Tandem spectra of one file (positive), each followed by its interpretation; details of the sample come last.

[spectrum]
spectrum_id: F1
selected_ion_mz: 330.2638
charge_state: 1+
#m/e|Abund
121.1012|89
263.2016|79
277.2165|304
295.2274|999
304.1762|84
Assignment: Likely formula C18H32O4 ([M+NH4]+, ion C18H36NO4+). Retention 20.3 min.
Peak formulas, by exact mass: 263.2016 = C17H27O2+ loss of CH9NO2 | 277.2165 = C18H29O2+ loss of 2 H2O + NH3 | 295.2274 = C18H31O3+ loss of H2O + NH3

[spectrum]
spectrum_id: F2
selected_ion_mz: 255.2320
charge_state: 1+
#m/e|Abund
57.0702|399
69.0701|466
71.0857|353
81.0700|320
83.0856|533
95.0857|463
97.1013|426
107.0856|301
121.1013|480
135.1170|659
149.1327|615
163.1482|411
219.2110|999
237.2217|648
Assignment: The ion is C16H31O2+. Retention 20.3 min.
Peak formulas, by exact mass: 57.0702 = C4H9+ | 69.0701 = C5H9+ | 71.0857 = C5H11+ | 81.0700 = C6H9+ | 83.0856 = C6H11+ | 95.0857 = C7H11+ | 97.1013 = C7H13+ | 107.0856 = C8H11+ | 135.1170 = C10H15+ | 219.2110 = C16H27+ loss of 2 H2O | 237.2217 = C16H29O+ loss of H2O

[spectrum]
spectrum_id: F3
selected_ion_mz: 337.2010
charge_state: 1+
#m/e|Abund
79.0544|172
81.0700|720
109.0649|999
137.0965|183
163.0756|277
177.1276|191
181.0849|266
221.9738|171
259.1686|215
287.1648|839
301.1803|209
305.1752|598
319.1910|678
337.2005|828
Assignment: Best ion formula, uncertain: C19H29O5+. Retention 20.3 min.
Peak formulas, by exact mass: 79.0544 = C6H7+ | 81.0700 = C6H9+ | 109.0649 = C7H9O+ | 137.0965 = C9H13O+ | 163.0756 = C10H11O2+ | 177.1276 = C12H17O+ | 259.1686 = C17H23O2+ loss of C2H6O3 | 287.1648 = C18H23O3+ loss of CH6O2 | 301.1803 = C19H25O3+ loss of 2 H2O | 305.1752 = C18H25O4+ loss of CH4O | 319.1910 = C19H27O4+ loss of H2O | 337.2005 = precursor

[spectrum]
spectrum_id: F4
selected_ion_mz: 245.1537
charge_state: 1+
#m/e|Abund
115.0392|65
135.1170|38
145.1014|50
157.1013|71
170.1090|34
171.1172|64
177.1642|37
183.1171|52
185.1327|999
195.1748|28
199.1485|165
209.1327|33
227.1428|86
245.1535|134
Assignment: The ion is C16H21O2+. Retention 20.4 min.
Peak formulas, by exact mass: 145.1014 = C11H13+ | 157.1013 = C12H13+ loss of C4H8O2 | 171.1172 = C13H15+ loss of C3H6O2 | 183.1171 = C14H15+ loss of C2H6O2 | 185.1327 = C14H17+ loss of C2H4O2 | 199.1485 = C15H19+ loss of CH2O2 | 227.1428 = C16H19O+ loss of H2O | 245.1535 = precursor

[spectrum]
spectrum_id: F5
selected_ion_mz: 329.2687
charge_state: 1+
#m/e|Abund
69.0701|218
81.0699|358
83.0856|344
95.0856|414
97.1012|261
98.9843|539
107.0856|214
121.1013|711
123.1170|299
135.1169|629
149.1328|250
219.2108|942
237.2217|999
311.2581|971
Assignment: Likely formula C19H36O4 ([M+H]+, ion C19H37O4+). Likely class: Glycerolipids. Retention 20.4 min.
Peak formulas, by exact mass: 69.0701 = C5H9+ | 81.0699 = C6H9+ | 83.0856 = C6H11+ | 95.0856 = C7H11+ | 97.1012 = C7H13+ | 107.0856 = C8H11+ | 123.1170 = C9H15+ | 135.1169 = C10H15+ | 149.1328 = C11H17+ | 219.2108 = C16H27+ | 237.2217 = C16H29O+ loss of C3H8O3 | 311.2581 = C19H35O3+ loss of H2O

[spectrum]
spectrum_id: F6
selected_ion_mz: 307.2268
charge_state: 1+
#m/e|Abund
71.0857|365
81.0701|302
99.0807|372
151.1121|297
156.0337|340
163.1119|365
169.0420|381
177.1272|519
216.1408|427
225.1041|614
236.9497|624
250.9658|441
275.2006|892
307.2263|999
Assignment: The ion is C19H31O3+. Retention 20.5 min.
Peak formulas, by exact mass: 71.0857 = C5H11+ | 81.0701 = C6H9+ | 99.0807 = C6H11O+ | 151.1121 = C10H15O+ | 163.1119 = C11H15O+ | 177.1272 = C12H17O+ | 275.2006 = C18H27O2+ loss of CH4O | 307.2263 = precursor

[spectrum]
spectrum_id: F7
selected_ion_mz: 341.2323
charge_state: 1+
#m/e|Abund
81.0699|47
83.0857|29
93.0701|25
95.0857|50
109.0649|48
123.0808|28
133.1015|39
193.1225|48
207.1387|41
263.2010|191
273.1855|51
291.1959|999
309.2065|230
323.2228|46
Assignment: The ion is C19H33O5+. Retention 20.5 min.
Peak formulas, by exact mass: 81.0699 = C6H9+ | 95.0857 = C7H11+ | 109.0649 = C7H9O+ | 193.1225 = C12H17O2+ | 207.1387 = C13H19O2+ | 263.2010 = C17H27O2+ loss of C2H6O3 | 273.1855 = C18H25O2+ loss of CH8O3 | 291.1959 = C18H27O3+ loss of CH6O2 | 309.2065 = C18H29O4+ loss of CH4O | 323.2228 = C19H31O4+ loss of H2O

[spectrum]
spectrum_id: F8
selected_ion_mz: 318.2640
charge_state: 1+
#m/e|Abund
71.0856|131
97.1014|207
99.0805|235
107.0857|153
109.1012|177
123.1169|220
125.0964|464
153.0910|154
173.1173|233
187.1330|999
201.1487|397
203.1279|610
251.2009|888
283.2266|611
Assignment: Likely formula C17H32O4 ([M+NH4]+, ion C17H36NO4+). Retention 20.5 min.
Peak formulas, by exact mass: 71.0856 = C5H11+ | 97.1014 = C7H13+ | 99.0805 = C6H11O+ | 107.0857 = C8H11+ | 109.1012 = C8H13+ | 123.1169 = C9H15+ | 125.0964 = C8H13O+ | 153.0910 = C9H13O2+ | 173.1173 = C9H17O3+ | 187.1330 = C10H19O3+ | 201.1487 = C11H21O3+ | 203.1279 = C10H19O4+ | 251.2009 = C16H27O2+ loss of CH9NO2 | 283.2266 = C17H31O3+ loss of H2O + NH3

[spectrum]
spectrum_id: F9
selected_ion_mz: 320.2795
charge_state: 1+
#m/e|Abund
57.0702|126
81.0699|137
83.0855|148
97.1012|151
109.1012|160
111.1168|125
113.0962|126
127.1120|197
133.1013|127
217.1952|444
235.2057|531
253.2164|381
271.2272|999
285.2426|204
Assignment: Likely formula C17H34O4 ([M+NH4]+, ion C17H38NO4+). Retention 20.6 min.
Peak formulas, by exact mass: 57.0702 = C4H9+ | 81.0699 = C6H9+ | 83.0855 = C6H11+ | 97.1012 = C7H13+ | 109.1012 = C8H13+ | 111.1168 = C8H15+ | 113.0962 = C7H13O+ | 127.1120 = C8H15O+ | 133.1013 = C10H13+ | 217.1952 = C16H25+ | 235.2057 = C16H27O+ loss of CH11NO3 | 253.2164 = C16H29O2+ loss of CH9NO2 | 271.2272 = C16H31O3+ loss of CH7NO | 285.2426 = C17H33O3+ loss of H2O + NH3

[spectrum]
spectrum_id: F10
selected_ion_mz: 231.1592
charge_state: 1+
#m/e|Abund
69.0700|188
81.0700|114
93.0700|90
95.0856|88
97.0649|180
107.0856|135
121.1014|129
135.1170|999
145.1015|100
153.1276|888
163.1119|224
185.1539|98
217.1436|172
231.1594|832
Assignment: The ion is C12H23O4+. Retention 20.6 min.
Peak formulas, by exact mass: 69.0700 = C5H9+ | 81.0700 = C6H9+ | 93.0700 = C7H9+ | 95.0856 = C7H11+ | 97.0649 = C6H9O+ | 107.0856 = C8H11+ | 135.1170 = C10H15+ loss of C2H8O4 | 145.1015 = C11H13+ loss of CH10O4 | 153.1276 = C10H17O+ loss of C2H6O3 | 163.1119 = C11H15O+ loss of CH8O3 | 185.1539 = C11H21O2+ loss of CH2O2 | 217.1436 = C11H21O4+ loss of CH2 | 231.1594 = precursor

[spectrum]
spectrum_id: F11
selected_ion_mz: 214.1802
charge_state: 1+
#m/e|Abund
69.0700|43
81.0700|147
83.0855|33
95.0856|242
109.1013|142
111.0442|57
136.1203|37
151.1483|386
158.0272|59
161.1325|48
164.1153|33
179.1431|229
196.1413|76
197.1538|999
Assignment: The ion is C12H24NO2+. Retention 20.6 min.
Peak formulas, by exact mass: 69.0700 = C5H9+ | 81.0700 = C6H9+ | 95.0856 = C7H11+ | 109.1013 = C8H13+ | 111.0442 = C6H7O2+ | 151.1483 = C11H19+ loss of CH5NO2 | 161.1325 = C12H17+ loss of 2 H2O + NH3 | 179.1431 = C12H19O+ loss of H2O + NH3 | 197.1538 = C12H21O2+ loss of NH3

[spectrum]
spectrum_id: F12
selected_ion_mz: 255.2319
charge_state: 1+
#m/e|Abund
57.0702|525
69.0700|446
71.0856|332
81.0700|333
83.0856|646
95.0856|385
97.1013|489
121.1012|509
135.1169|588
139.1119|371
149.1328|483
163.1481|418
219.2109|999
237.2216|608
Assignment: The ion is C16H31O2+. Retention 20.6 min.
Peak formulas, by exact mass: 57.0702 = C4H9+ | 69.0700 = C5H9+ | 71.0856 = C5H11+ | 81.0700 = C6H9+ | 83.0856 = C6H11+ | 95.0856 = C7H11+ | 97.1013 = C7H13+ | 135.1169 = C10H15+ | 139.1119 = C9H15O+ | 219.2109 = C16H27+ loss of 2 H2O | 237.2216 = C16H29O+ loss of H2O

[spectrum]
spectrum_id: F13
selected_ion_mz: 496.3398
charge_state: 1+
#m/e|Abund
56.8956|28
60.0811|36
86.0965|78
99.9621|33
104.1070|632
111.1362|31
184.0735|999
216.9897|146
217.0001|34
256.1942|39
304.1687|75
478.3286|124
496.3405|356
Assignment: lysophosphatidylcholine; LPC 16:0; C24H50NO7P; [M+H]+. Retention 20.7 min.
Peak formulas, by exact mass: 86.0965 = C5H12N+ | 104.1070 = C5H14NO+ | 184.0735 = C5H15NO4P+ | 478.3286 = C24H49NO6P+ loss of H2O | 496.3405 = precursor

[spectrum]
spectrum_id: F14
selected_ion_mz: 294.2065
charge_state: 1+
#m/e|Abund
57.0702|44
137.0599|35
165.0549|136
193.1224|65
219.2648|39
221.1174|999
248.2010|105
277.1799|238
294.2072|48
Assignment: The ion is C17H28NO3+. Retention 20.7 min.
Peak formulas, by exact mass: 57.0702 = C4H9+ | 165.0549 = C9H9O3+ | 193.1224 = C12H17O2+ | 221.1174 = C13H17O3+ loss of C4H11N | 248.2010 = C16H26NO+ loss of CH2O2 | 277.1799 = C17H25O3+ loss of NH3 | 294.2072 = precursor

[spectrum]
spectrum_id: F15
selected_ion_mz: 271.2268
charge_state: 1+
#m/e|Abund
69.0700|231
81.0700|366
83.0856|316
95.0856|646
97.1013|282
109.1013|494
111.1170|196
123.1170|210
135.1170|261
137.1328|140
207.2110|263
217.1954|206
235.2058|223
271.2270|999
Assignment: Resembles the [M+H]+ spectrum of Neodihydroprotolichesterinic acid (CC1C(=O)OC(CCCCCCCCCC(C)(C)C)C1C(=O)O, m/z 327.2530); the precursor differs by -C3H4O. So [M+H]+ of C16H30O3. The formula is firmer than the structure. Retention 20.8 min.
Peak formulas, by exact mass: 69.0700 = C5H9+ | 81.0700 = C6H9+ | 83.0856 = C6H11+ | 95.0856 = C7H11+ | 97.1013 = C7H13+ | 109.1013 = C8H13+ | 111.1170 = C8H15+ | 123.1170 = C9H15+ | 135.1170 = C10H15+ | 137.1328 = C10H17+ | 207.2110 = C15H27+ loss of CH2O2 + H2O | 217.1954 = C16H25+ loss of 3 H2O | 235.2058 = C16H27O+ loss of 2 H2O | 271.2270 = precursor

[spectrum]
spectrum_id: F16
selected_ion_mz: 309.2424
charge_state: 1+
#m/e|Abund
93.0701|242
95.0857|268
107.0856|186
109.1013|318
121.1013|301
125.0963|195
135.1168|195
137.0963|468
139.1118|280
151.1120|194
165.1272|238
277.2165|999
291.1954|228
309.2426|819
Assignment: Likely formula C19H32O3 ([M+H]+, ion C19H33O3+). Likely class: Fatty Acyls. Retention 20.9 min.
Peak formulas, by exact mass: 93.0701 = C7H9+ | 95.0857 = C7H11+ | 107.0856 = C8H11+ | 109.1013 = C8H13+ | 125.0963 = C8H13O+ | 135.1168 = C10H15+ | 137.0963 = C9H13O+ | 139.1118 = C9H15O+ | 151.1120 = C10H15O+ | 165.1272 = C11H17O+ | 277.2165 = C18H29O2+ loss of CH4O | 309.2426 = precursor

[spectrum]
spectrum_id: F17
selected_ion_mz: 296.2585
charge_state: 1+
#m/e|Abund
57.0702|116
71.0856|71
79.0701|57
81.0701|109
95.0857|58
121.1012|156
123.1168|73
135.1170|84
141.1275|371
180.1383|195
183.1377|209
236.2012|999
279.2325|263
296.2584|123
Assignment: The ion is C18H34NO2+. Retention 20.9 min.
Peak formulas, by exact mass: 57.0702 = C4H9+ | 71.0856 = C5H11+ | 81.0701 = C6H9+ | 95.0857 = C7H11+ | 123.1168 = C9H15+ | 135.1170 = C10H15+ | 141.1275 = C9H17O+ | 180.1383 = C11H18NO+ | 183.1377 = C11H19O2+ | 236.2012 = C15H26NO+ loss of C3H8O | 279.2325 = C18H31O2+ loss of NH3 | 296.2584 = precursor

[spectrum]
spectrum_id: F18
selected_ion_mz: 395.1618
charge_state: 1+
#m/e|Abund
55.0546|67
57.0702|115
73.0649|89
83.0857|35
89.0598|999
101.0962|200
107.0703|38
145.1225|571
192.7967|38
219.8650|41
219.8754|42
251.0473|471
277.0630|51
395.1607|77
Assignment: Likely formula C20H27O6P ([M+H]+, ion C20H28O6P+). Likely class: Organic phosphoric acids and derivatives. Retention 21.0 min.
Peak formulas, by exact mass: 55.0546 = C4H7+ | 57.0702 = C4H9+ | 73.0649 = C4H9O+ | 89.0598 = C4H9O2+ | 101.0962 = C6H13O+ | 145.1225 = C8H17O2+ | 251.0473 = C12H12O4P+ | 277.0630 = C14H14O4P+ | 395.1607 = precursor
Candidates for C20H27O6P [M+H]+, with the chance of each: 20% CCCCOCCOCCOP(=O)(Oc1ccccc1)Oc1ccccc1 (in silico) | 80% other

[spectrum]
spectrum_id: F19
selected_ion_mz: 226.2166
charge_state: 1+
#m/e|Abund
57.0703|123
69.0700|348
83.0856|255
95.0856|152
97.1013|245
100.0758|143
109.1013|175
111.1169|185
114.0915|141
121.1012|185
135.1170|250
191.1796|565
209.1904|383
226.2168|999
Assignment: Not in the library, but it fragments like FA 18:1 amide offset by -56.0626 = -C4H8. Formula C14H27NO, [M+H]+. Likely change: C4H8 fewer (shorter chain). Retention 21.0 min.
Peak formulas, by exact mass: 57.0703 = C4H9+ | 69.0700 = C5H9+ | 83.0856 = C6H11+ | 95.0856 = C7H11+ | 97.1013 = C7H13+ | 100.0758 = C5H10NO+ | 109.1013 = C8H13+ | 111.1169 = C8H15+ | 114.0915 = C6H12NO+ | 191.1796 = C14H23+ loss of H2O + NH3 | 209.1904 = C14H25O+ loss of NH3 | 226.2168 = precursor

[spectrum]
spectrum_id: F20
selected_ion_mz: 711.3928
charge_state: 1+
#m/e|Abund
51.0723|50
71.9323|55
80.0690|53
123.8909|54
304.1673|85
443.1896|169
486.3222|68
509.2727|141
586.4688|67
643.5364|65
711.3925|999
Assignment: No confident match or formula. Retention 21.1 min.

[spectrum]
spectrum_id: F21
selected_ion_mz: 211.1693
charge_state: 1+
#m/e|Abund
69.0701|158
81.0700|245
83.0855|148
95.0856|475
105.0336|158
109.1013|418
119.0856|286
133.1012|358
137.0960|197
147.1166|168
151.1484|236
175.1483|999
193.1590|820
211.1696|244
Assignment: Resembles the [M+H-H2O]+ spectrum of 3-hydroxylauric acid (CCCCCCCCCC(O)CC(=O)O, m/z 199.1693); the precursor differs by +C. That gives C13H23O2+. Treat the relationship as a lead only. Retention 21.1 min.
Peak formulas, by exact mass: 81.0700 = C6H9+ | 83.0855 = C6H11+ | 95.0856 = C7H11+ | 109.1013 = C8H13+ | 133.1012 = C10H13+ loss of C3H10O2 | 137.0960 = C9H13O+ loss of C4H10O | 147.1166 = C11H15+ loss of C2H8O2 | 151.1484 = C11H19+ loss of C2H4O2 | 175.1483 = C13H19+ loss of 2 H2O | 193.1590 = C13H21O+ loss of H2O | 211.1696 = precursor

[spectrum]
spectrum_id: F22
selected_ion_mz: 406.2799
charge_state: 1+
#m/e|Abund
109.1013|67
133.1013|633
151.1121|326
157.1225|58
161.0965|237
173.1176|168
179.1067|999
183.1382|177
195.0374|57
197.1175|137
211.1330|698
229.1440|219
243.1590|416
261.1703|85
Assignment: Likely formula C20H36O7 ([M+NH4]+, ion C20H40NO7+). Retention 21.1 min.
Peak formulas, by exact mass: 109.1013 = C8H13+ | 133.1013 = C10H13+ | 151.1121 = C10H15O+ | 157.1225 = C9H17O2+ | 161.0965 = C11H13O+ | 173.1176 = C9H17O3+ | 179.1067 = C11H15O2+ | 183.1382 = C11H19O2+ | 197.1175 = C11H17O3+ | 211.1330 = C12H19O3+ | 229.1440 = C12H21O4+ | 243.1590 = C13H23O4+ | 261.1703 = C13H25O5+

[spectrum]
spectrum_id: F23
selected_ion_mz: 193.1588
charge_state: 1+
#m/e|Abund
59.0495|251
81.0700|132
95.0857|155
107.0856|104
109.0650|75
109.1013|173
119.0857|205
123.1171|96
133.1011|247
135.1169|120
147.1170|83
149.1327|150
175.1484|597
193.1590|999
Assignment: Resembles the [M+H-2H2O]+ spectrum of 12-Hydroxy lauric acid (O=C(O)CCCCCCCCCCCO, m/z 181.1587); the precursor differs by +C. Ion formula C13H21O+. The formula is firmer than the structure. Co-elutes with F21, which gives this ion as a fragment: possibly formed in the source. Retention 21.2 min.
Peak formulas, by exact mass: 59.0495 = C3H7O+ | 81.0700 = C6H9+ | 95.0857 = C7H11+ loss of C6H10O | 107.0856 = C8H11+ loss of C5H10O | 109.0650 = C7H9O+ loss of C6H12 | 109.1013 = C8H13+ loss of C5H8O | 119.0857 = C9H11+ loss of C4H10O | 123.1171 = C9H15+ loss of C4H6O | 133.1011 = C10H13+ loss of C3H8O | 135.1169 = C10H15+ loss of C3H6O | 147.1170 = C11H15+ loss of C2H6O | 149.1327 = C11H17+ loss of C2H4O | 175.1484 = C13H19+ loss of H2O | 193.1590 = precursor

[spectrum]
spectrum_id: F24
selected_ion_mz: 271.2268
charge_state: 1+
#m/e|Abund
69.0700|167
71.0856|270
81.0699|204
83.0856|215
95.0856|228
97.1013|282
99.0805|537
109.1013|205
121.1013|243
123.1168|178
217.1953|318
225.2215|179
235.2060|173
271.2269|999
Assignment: Level 3: related to the [M+H]+ ion of 16-hydroxypalmitic acid, O=C(O)CCCCCCCCCCCCCCCO, with -H2 (-2.0157 Da). Likely C16H30O3, observed as [M+H]+. Likely change: two fewer hydrogens (one more ring or double bond). The formula is firmer than the structure. Retention 21.2 min.
Peak formulas, by exact mass: 69.0700 = C5H9+ | 71.0856 = C5H11+ | 81.0699 = C6H9+ | 83.0856 = C6H11+ | 95.0856 = C7H11+ | 97.1013 = C7H13+ | 99.0805 = C6H11O+ | 109.1013 = C8H13+ | 123.1168 = C9H15+ | 217.1953 = C16H25+ loss of 3 H2O | 235.2060 = C16H27O+ loss of 2 H2O | 271.2269 = precursor

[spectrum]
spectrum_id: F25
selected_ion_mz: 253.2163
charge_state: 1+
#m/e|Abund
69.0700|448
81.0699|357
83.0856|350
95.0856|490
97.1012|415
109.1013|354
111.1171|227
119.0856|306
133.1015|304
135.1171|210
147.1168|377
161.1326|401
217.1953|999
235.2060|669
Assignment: The ion is C16H29O2+. Retention 21.3 min.
Peak formulas, by exact mass: 69.0700 = C5H9+ | 81.0699 = C6H9+ | 83.0856 = C6H11+ | 95.0856 = C7H11+ | 97.1012 = C7H13+ | 109.1013 = C8H13+ | 111.1171 = C8H15+ | 119.0856 = C9H11+ | 133.1015 = C10H13+ | 135.1171 = C10H15+ | 217.1953 = C16H25+ loss of 2 H2O | 235.2060 = C16H27O+ loss of H2O

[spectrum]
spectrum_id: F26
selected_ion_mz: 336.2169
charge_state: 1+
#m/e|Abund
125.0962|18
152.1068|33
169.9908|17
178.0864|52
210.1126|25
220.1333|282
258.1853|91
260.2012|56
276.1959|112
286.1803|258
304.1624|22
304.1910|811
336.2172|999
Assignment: The ion is C19H30NO4+. Retention 21.4 min.
Peak formulas, by exact mass: 152.1068 = C9H14NO+ | 178.0864 = C10H12NO2+ | 220.1333 = C13H18NO2+ | 258.1853 = C17H24NO+ loss of C2H6O3 | 260.2012 = C17H26NO+ loss of C2H4O3 | 276.1959 = C17H26NO2+ loss of C2H4O2 | 286.1803 = C18H24NO2+ loss of CH6O2 | 304.1910 = C18H26NO3+ loss of CH4O | 336.2172 = precursor

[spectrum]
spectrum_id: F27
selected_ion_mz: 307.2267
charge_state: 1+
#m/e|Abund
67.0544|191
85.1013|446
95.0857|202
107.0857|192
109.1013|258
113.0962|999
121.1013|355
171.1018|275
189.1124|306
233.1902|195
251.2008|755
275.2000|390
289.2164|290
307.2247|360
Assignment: The ion is C19H31O3+. Retention 21.4 min.
Peak formulas, by exact mass: 67.0544 = C5H7+ | 85.1013 = C6H13+ | 95.0857 = C7H11+ | 107.0857 = C8H11+ | 109.1013 = C8H13+ | 113.0962 = C7H13O+ | 171.1018 = C9H15O3+ | 233.1902 = C16H25O+ loss of C3H6O2 | 251.2008 = C16H27O2+ loss of C3H4O | 275.2000 = C18H27O2+ loss of CH4O | 289.2164 = C19H29O2+ loss of H2O | 307.2247 = precursor

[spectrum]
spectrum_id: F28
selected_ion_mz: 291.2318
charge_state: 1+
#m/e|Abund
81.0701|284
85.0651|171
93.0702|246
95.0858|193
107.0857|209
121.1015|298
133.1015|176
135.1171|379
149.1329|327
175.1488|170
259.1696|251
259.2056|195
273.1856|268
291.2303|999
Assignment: The ion is C19H31O2+. Retention 21.5 min.
Peak formulas, by exact mass: 81.0701 = C6H9+ | 85.0651 = C5H9O+ | 93.0702 = C7H9+ | 95.0858 = C7H11+ | 107.0857 = C8H11+ | 133.1015 = C10H13+ | 135.1171 = C10H15+ | 149.1329 = C11H17+ | 175.1488 = C13H19+ | 259.2056 = C18H27O+ loss of CH4O | 291.2303 = precursor

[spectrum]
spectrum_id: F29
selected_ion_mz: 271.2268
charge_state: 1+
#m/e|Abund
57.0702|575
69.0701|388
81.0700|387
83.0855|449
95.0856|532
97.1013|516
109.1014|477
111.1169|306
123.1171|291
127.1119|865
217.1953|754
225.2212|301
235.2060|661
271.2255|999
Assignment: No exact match. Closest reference: 12-Hydroxy lauric acid, O=C(O)CCCCCCCCCCCO ([M+H]+ 217.1798), shifted by +54.0470 (+C4H6). So [M+H]+ of C16H30O3. The scaffold is a hypothesis. Retention 21.6 min.
Peak formulas, by exact mass: 57.0702 = C4H9+ | 69.0701 = C5H9+ | 81.0700 = C6H9+ | 83.0855 = C6H11+ | 95.0856 = C7H11+ | 97.1013 = C7H13+ | 109.1014 = C8H13+ | 111.1169 = C8H15+ | 123.1171 = C9H15+ | 127.1119 = C8H15O+ | 217.1953 = C16H25+ loss of 3 H2O | 235.2060 = C16H27O+ loss of 2 H2O | 271.2255 = precursor

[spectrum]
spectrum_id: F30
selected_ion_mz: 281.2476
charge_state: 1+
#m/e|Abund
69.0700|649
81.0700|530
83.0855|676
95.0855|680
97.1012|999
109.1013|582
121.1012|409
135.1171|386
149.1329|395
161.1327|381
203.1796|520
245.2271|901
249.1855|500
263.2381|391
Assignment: The ion is C18H33O2+. Retention 21.6 min.
Peak formulas, by exact mass: 69.0700 = C5H9+ | 81.0700 = C6H9+ | 83.0855 = C6H11+ | 95.0855 = C7H11+ | 97.1012 = C7H13+ | 109.1013 = C8H13+ | 135.1171 = C10H15+ | 149.1329 = C11H17+ | 203.1796 = C15H23+ loss of C3H10O2 | 245.2271 = C18H29+ loss of 2 H2O | 263.2381 = C18H31O+ loss of H2O

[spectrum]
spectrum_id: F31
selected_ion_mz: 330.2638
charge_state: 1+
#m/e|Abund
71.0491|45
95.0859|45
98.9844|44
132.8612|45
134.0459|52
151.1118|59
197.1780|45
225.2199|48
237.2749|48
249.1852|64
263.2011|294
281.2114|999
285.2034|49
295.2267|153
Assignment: Likely formula C18H32O4 ([M+NH4]+, ion C18H36NO4+). Retention 21.7 min.
Peak formulas, by exact mass: 71.0491 = C4H7O+ | 95.0859 = C7H11+ | 151.1118 = C10H15O+ | 249.1852 = C16H25O2+ loss of C2H11NO2 | 263.2011 = C17H27O2+ loss of CH9NO2 | 281.2114 = C17H29O3+ loss of CH7NO | 295.2267 = C18H31O3+ loss of H2O + NH3

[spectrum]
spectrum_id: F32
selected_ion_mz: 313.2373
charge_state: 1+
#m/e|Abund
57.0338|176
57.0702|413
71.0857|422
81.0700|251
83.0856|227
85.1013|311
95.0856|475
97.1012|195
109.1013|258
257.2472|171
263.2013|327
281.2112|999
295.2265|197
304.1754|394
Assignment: Likely formula C18H32O4 ([M+H]+, ion C18H33O4+). Retention 21.7 min.
Peak formulas, by exact mass: 57.0338 = C3H5O+ | 57.0702 = C4H9+ | 71.0857 = C5H11+ | 81.0700 = C6H9+ | 83.0856 = C6H11+ | 85.1013 = C6H13+ | 95.0856 = C7H11+ | 97.1012 = C7H13+ | 109.1013 = C8H13+ | 257.2472 = C16H33O2+ loss of C2O2 | 263.2013 = C17H27O2+ loss of CH6O2 | 281.2112 = C17H29O3+ loss of CH4O | 295.2265 = C18H31O3+ loss of H2O

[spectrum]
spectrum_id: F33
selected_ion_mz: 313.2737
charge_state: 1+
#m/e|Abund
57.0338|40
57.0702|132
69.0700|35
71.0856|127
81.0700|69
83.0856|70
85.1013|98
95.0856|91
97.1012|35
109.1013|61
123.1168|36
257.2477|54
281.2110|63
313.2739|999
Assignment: The ion is C19H37O3+. Likely class: Glycerolipids. Retention 21.8 min.
Peak formulas, by exact mass: 57.0338 = C3H5O+ | 57.0702 = C4H9+ | 69.0700 = C5H9+ | 71.0856 = C5H11+ | 81.0700 = C6H9+ | 83.0856 = C6H11+ | 85.1013 = C6H13+ | 95.0856 = C7H11+ | 97.1012 = C7H13+ | 109.1013 = C8H13+ | 123.1168 = C9H15+ | 257.2477 = C16H33O2+ loss of C3H4O | 313.2739 = precursor

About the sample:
Listed for the study as a whole: Synechococcus, environmental samples
Instrument: Q Exactive HF
Study design: Interlaboratory comparison of LC-MS/MS analysis of marine dissolved organic matter (DOM) and an algae extract. Samples include an algae extract, a marine DOM sample, and mixtures of the two at different ratios, with QC mix and water blanks.
Preparation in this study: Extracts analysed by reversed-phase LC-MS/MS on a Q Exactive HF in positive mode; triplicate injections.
Method: positive mode LC-MS/MS, Q Exactive HF
Material: algae extract
Study: DOM Interlab-LCMS 2021 - Lab24
